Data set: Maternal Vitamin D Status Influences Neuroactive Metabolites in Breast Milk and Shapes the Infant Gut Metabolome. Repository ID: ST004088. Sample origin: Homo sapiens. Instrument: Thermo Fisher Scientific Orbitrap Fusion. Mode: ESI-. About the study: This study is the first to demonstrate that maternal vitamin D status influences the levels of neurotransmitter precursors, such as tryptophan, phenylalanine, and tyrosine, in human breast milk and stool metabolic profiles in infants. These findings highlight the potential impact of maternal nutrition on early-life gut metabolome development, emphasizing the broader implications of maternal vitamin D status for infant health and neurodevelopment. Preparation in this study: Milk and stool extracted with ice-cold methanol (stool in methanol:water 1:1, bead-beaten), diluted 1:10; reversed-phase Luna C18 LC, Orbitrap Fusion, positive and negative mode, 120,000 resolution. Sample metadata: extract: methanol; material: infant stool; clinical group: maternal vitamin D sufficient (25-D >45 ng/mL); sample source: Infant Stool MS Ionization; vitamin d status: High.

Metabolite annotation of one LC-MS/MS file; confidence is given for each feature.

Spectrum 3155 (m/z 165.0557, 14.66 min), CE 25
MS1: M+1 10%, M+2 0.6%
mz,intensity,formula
147.045,999,C9H7O2-
165.056,507,C9H9O3- (precursor)
119.050,353,C8H7O-
72.993,243,C2HO3-
-> Ion formula C9H9O3-; adduct and structure open.

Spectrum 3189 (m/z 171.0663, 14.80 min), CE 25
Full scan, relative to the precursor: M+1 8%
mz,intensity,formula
127.076,999,C7H11O2-
171.066,248,C8H11O4- (precursor)
153.941,51,
77.906,51,
70.967,48,
164.887,48,
-> C8H11O4-; most likely C8H12O4 as [M-H]-. No structure assigned.
Chance of each structure for C8H12O4 [M-H]-: 1,4-Cyclohexanedicarboxylic acid, O=C(O)C1CCC(C(=O)O)CC1, p=30% | not listed, p=70%

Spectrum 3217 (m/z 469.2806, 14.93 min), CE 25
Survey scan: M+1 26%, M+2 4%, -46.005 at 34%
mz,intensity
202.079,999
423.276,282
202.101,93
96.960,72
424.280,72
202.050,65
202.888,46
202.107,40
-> Ion formula C25H41O8-; adduct and structure open.

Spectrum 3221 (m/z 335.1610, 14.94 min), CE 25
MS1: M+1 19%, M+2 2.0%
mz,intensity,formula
202.079,999,
202.101,101,
259.146,95,C15H19N2O2-
202.050,62,C11H8NO3-
124.077,59,C7H10NO-
202.108,49,
136.077,34,
-> Formula only (level 4): C17H24N2O5, [M-H]-.

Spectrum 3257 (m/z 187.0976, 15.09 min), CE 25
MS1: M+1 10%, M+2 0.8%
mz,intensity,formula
125.097,999,C8H13O-
187.098,553,C9H15O4- (precursor)
97.066,92,C6H9O-
123.081,41,C8H11O-
-> Neutral formula C9H16O4 ([M-H]-); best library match Azelaic acid, SMILES O=C(O)CCCCCCCC(=O)O.
